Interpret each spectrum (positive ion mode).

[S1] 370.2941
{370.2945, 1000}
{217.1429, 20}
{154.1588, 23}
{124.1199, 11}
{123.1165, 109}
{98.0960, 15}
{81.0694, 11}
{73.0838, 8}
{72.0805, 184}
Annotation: Peaks explained: 154.1588 C10H20N+, 123.1165 C9H15+, 72.0805 C4H10N+. Formula C21H39NO4, ion [M+H]+. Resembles Methyl 1,2,2,6,6-pentamethyl-4-piperidinyl sebacate (COC(=O)CCCCCCCCC(=O)OC1CC(C)(C)N(C)C(C)(C)C1) but not peak for peak; possibly an isomer. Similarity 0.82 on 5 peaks. Retention time: 396 s.

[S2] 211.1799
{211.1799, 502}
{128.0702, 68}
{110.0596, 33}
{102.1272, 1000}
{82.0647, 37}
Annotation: The ion is C12H23N2O+. Confidence 1.00. Retention time: 396 s.

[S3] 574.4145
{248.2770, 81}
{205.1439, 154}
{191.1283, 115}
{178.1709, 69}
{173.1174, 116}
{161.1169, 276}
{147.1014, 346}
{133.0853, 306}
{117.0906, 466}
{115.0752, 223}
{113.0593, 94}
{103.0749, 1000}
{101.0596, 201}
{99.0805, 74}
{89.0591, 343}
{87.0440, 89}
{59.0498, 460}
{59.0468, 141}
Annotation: Peaks explained: 147.1014 C7H15O3+, 117.0906 C6H13O2+, 103.0749 C5H11O2+, 59.0498 C3H7O+. Ion C27H60NO11+, likely [M+NH4]+ of C27H56O11; structure open. Confidence 0.92. Retention time: 397 s.

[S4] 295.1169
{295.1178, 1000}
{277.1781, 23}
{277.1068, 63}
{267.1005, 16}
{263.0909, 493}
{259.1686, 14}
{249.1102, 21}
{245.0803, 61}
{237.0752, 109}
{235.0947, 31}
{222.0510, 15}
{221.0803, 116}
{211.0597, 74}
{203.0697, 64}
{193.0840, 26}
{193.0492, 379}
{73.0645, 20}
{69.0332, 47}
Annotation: Ion C15H19O6+, likely [M+H]+ of C15H18O6; structure open. Confidence 0.86. Retention time: 409 s.
Candidates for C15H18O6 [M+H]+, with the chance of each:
  Erinaceolactone G, COC(=O)CC(C)Cc1c(OC)cc2c(c1O)COC2=O, p=0.18
  COc1cc(O)c2c(c1)C1OC(C)(OC)CC1(O)CC2=O, p=0.03
  none of these, p=0.79

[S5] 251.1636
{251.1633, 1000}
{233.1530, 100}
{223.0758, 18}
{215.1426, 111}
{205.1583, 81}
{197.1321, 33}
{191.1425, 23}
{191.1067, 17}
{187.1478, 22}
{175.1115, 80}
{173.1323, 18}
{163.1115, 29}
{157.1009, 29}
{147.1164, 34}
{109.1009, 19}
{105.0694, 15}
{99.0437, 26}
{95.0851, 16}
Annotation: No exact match. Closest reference: parthenolide, C=C1C(=O)OC2C1CCC(C)=CCCC1(C)OC21 ([M+H]+ 249.1485), shifted by +2.0157 (+H2). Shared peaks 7, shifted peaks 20. Likely C15H22O3, observed as [M+H]+. The formula is firmer than the structure. Retention time: 430 s.

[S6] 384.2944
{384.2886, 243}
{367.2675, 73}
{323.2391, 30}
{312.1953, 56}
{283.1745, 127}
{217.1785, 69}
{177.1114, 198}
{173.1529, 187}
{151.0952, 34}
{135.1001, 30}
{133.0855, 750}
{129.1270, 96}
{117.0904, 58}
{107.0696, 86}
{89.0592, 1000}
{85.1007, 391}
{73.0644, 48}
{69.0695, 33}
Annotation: Ion C18H42NO7+, likely [M+NH4]+ of C18H38O7; structure open. Class: Organooxygen compounds. Confidence 0.97. Retention time: 433 s.
Candidates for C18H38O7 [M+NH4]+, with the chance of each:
  CCCCCCOCCOCCOCCOCCOCCOCCO, p=0.16
  CCC(C)CCOCCOCCOCCOCCOCCOCCO, p=0.10
  CC(C)CCCOCCOCCOCCOCCOCCOCCO (in silico), p=0.04
  none of these, p=0.70

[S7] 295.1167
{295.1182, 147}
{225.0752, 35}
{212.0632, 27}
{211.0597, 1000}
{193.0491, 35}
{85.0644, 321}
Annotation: Ion C15H19O6+, likely [M+H]+ of C15H18O6; structure open. Confidence 0.92. Retention time: 433 s.

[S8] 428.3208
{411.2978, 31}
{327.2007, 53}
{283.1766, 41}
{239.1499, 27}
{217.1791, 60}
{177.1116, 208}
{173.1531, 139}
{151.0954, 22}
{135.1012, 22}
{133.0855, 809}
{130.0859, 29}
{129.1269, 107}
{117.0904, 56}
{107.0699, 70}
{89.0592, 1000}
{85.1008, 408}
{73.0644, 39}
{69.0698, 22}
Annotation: Fragments: 133.0855 C6H13O3+, 89.0592 C4H9O2+. Ion C20H46NO8+, likely [M+NH4]+ of C20H42O8; structure open. Confidence 0.99. Retention time: 438 s.
Candidates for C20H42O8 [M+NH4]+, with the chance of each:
  CCCCCCOCCOCCOCCOCCOCCOCCOCCO, p=0.47
  CCC(C)CCOCCOCCOCCOCCOCCOCCOCCO, p=0.12
  none of these, p=0.41

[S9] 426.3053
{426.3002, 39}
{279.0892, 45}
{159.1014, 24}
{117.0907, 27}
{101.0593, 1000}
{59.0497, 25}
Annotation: Ion C20H44NO8+, likely [M+NH4]+ of C20H40O8; structure open. Confidence 0.92. Retention time: 440 s.
Candidates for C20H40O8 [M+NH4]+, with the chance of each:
  CC(=O)OCC(C)OCC(C)OCC(C)OCC(C)OCC(C)OCC(C)O (in silico), p=0.11
  CC(=O)OC(C)COC(C)COC(C)COC(C)COC(C)COC(C)CO (in silico), p=0.03
  none of these, p=0.86

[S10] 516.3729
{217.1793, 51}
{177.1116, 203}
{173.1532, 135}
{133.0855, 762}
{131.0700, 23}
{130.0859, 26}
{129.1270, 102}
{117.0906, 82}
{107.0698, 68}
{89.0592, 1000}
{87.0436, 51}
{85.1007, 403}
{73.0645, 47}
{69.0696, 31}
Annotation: Assigned ions: 177.1116 C8H17O4+, 173.1532 C10H21O2+, 133.0855 C6H13O3+, 129.1270 C8H17O+, 89.0592 C4H9O2+, 85.1007 C6H13+. Level 3: related to the [M+NH4]+ ion of Polidocanol, CCCCCCCCCCCCOCCOCCOCCOCCOCCOCCOCCOCCOCCO, with -C6H12 (-84.0939 Da). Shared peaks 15, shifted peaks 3. Formula C24H50O10, [M+NH4]+. Suggests C6H12 fewer (shorter chain). The link is tentative. Retention time: 446 s.

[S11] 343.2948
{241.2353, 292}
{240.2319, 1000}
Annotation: The ion is C19H39N2O3+. Confidence 0.99. Retention time: 449 s.

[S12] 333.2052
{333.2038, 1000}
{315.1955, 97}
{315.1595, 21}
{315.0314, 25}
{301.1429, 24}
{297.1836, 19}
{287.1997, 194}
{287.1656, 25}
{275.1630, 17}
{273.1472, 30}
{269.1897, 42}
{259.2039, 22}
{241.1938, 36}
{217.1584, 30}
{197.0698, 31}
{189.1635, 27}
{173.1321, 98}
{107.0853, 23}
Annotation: Ion C20H29O4+, likely [M+H]+ of C20H28O4; structure open. Confidence 0.93. Retention time: 453 s.

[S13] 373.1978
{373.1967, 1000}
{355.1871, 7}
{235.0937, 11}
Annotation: The ion is C20H30NaO5+. Another ion of the same compound would help confirm this. Confidence 0.97. Retention time: 458 s.

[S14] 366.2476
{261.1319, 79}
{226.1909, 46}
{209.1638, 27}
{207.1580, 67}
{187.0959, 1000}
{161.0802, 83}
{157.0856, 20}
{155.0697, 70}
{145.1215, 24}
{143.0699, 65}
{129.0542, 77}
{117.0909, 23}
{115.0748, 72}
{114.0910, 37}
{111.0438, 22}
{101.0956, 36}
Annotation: Ion C17H36NO7+, likely [M+NH4]+ of C17H32O7; structure open. Confidence 0.98. Retention time: 492 s.
Candidates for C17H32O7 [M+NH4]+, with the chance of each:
  CCCCOCCOCCOCCOC(=O)CCCCC(=O)OC (in silico), p=0.15
  none of these, p=0.85

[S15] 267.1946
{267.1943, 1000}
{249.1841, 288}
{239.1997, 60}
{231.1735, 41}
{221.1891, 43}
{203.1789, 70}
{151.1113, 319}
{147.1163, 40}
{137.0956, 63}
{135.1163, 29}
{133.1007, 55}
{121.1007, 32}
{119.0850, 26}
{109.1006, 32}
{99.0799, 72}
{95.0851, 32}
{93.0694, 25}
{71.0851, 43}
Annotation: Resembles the [M+H]+ spectrum of FA 18:2;O (m/z 297.2424); the precursor differs by -C2H6. 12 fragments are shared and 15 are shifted. Likely C16H26O3, observed as [M+H]+. Treat the relationship as a lead only. Retention time: 495 s.

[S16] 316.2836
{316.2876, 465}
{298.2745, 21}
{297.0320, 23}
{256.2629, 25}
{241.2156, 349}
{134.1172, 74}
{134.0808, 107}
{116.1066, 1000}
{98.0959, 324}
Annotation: Ion C18H38NO3+, likely [M+H]+ of C18H37NO3; structure open. Class: Fatty Acyls. Confidence 0.99. Retention time: 503 s.
Candidates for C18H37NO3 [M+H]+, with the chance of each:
  N,N-bis(2-hydroxypropyl)dodecanamide, CCCCCCCCCCCC(=O)N(CC(C)O)CC(C)O, p=0.24
  none of these, p=0.76

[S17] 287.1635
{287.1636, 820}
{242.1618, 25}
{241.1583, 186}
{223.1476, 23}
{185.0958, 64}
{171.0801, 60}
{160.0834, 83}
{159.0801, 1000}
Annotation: The ion is C18H23O3+. Class: Prenol lipids. Confidence 1.00. Retention time: 505 s.

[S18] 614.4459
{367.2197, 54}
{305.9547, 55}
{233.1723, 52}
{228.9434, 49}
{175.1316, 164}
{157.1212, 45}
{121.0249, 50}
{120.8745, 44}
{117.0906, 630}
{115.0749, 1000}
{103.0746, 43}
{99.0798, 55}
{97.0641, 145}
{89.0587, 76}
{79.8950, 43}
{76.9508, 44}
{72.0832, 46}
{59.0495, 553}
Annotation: Ion C30H64NO11+, likely [M+NH4]+ of C30H60O11; structure open. Confidence 0.91. Retention time: 514 s.
Candidates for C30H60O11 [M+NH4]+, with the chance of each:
  CC(O)COC(C)COC(C)COC(C)COC(C)COC(C)COC(C)COC(C)COC(C)COCC1CO1 (in silico), p=0.16
  CC(CO)OCC(C)OCC(C)OCC(C)OCC(C)OCC(C)OCC(C)OCC(C)OCC(C)OCC1CO1 (in silico), p=0.06
  none of these, p=0.78

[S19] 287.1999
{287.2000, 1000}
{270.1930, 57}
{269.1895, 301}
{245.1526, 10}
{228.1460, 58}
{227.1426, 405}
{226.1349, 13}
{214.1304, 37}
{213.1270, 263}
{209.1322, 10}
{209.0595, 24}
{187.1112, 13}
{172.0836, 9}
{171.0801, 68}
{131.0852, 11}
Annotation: Ion C19H27O2+, likely [M+H]+ of C19H26O2; structure open. Confidence 0.92. Retention time: 530 s.
Candidates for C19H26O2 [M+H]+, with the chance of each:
  19-Nor-4-hydroxyabieta-8,11,13-trien-7-one, CC(C)c1ccc2c(c1)C(=O)CC1C(C)(O)CCCC21C, p=0.40
  1,12-dihydroxy-20-norabieta-5(10),8,11,13-tetraene, CC(C)c1cc2c(cc1O)C1=C(CC2)C(C)(C)CCC1O, p=0.10
  COc1cc2c(cc1C(C)C)C=C1C(C)(O)CCCC12C, p=0.06
  none of these, p=0.44

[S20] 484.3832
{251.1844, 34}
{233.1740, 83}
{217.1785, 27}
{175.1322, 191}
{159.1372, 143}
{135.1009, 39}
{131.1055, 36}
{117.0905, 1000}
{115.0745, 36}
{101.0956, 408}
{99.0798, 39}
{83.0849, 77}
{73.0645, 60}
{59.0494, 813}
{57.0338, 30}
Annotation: Main product ions: 117.0905 C6H13O2+, 59.0494 C3H7O+. Ion C24H54NO8+, likely [M+NH4]+ of C24H50O8; structure open. Class: Organooxygen compounds. Confidence 0.95. Retention time: 536 s.
Candidates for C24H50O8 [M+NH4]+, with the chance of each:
  CCCOC(C)COC(C)COC(C)COC(C)COC(C)COC(C)COC(C)CO, p=0.33
  CC(O)COC(C)COC(C)COC(C)COC(C)COC(C)COC(C)COC(C)C (in silico), p=0.13
  none of these, p=0.54

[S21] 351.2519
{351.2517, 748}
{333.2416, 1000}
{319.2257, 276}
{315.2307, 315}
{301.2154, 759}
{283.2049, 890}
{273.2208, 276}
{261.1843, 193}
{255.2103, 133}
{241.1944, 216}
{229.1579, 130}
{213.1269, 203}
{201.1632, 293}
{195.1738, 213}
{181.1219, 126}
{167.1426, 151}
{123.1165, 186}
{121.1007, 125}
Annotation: The ion is C21H35O4+. Confidence 1.00. Retention time: 538 s.

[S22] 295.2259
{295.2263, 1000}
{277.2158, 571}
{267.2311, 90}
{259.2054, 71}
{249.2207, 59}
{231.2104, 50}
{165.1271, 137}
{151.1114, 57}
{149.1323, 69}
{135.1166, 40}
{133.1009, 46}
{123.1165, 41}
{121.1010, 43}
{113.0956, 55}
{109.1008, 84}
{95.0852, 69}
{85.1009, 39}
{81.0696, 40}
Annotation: The ion is C18H31O3+. Confidence 1.00. Retention time: 543 s.

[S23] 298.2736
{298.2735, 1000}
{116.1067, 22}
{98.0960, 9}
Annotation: Assigned ions: 116.1067 C6H14NO+, 98.0960 C6H12N+. The ion is C18H36NO2+. Confidence 0.99. Retention time: 552 s.

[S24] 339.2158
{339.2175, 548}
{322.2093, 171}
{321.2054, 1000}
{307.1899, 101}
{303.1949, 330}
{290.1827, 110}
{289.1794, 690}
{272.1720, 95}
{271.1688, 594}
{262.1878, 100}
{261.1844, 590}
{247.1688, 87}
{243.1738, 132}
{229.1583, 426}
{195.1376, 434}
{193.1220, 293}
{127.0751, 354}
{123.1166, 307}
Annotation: The ion is C19H31O5+. Confidence 1.00. Retention time: 555 s.

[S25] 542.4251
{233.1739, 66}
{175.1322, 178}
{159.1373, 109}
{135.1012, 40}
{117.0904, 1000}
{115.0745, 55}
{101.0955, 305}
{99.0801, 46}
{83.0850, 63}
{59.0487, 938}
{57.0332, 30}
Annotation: Fragments: 117.0904 C6H13O2+, 59.0487 C3H7O+. Ion C27H60NO9+, likely [M+NH4]+ of C27H56O9; structure open. Confidence 0.97. Retention time: 559 s.
Candidates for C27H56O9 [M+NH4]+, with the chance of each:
  CCCOC(C)COC(C)COC(C)COC(C)COC(C)COC(C)COC(C)COC(C)CO, p=0.21
  CC(O)COC(C)COC(C)COC(C)COC(C)COC(C)COC(C)COC(C)COC(C)C (in silico), p=0.15
  none of these, p=0.64

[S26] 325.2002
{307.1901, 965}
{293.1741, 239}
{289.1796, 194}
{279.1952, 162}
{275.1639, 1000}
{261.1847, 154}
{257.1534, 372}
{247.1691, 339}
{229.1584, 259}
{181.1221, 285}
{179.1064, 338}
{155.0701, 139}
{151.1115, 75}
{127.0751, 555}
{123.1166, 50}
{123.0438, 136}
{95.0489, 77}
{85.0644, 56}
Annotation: Ion C18H29O5+, likely [M+H]+ of C18H28O5; structure open. Confidence 0.96. Retention time: 560 s.

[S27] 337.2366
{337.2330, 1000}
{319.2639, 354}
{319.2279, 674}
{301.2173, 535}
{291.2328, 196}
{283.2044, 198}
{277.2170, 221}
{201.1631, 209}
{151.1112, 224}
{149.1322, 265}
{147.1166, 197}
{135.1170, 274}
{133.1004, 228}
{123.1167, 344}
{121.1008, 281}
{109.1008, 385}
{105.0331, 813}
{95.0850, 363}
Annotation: The ion is C20H33O4+. Confidence 1.00. Retention time: 563 s.

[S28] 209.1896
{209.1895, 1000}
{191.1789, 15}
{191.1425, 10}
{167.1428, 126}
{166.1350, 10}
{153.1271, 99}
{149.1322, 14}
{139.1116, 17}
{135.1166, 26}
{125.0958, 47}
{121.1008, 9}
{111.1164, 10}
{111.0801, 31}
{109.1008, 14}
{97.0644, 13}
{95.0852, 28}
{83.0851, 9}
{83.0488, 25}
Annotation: Assigned ions: 167.1428 C11H19O+, 153.1271 C10H17O+. The ion is C14H25O+. Class: Organooxygen compounds. Confidence 1.00. Retention time: 571 s.

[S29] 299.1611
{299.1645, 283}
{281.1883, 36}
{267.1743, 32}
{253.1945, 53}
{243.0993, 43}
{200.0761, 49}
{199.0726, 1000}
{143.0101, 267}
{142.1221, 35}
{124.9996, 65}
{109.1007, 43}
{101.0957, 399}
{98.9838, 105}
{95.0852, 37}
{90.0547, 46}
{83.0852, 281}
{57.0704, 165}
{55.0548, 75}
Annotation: Level 3: C12H27O6P | [M+H]+ | Bis(2-butoxyethyl) hydrogen phosphate or isomer | CCCCOCCOP(=O)(O)OCCOCCCC. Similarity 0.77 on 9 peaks. Retention time: 575 s.

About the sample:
Source given for the study: environmental samples
Mass spectrometer: LTQ Orbitrap Elite
Preparation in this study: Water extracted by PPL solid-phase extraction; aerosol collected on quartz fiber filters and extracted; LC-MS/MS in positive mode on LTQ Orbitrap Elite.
Sample: material: aerosol; latitude and longitude as deposited: 32.54 N, 117.12 W; setting: coastal air; site: Border Field; method: LC-MS/MS positive mode, LTQ Orbitrap Elite
Title: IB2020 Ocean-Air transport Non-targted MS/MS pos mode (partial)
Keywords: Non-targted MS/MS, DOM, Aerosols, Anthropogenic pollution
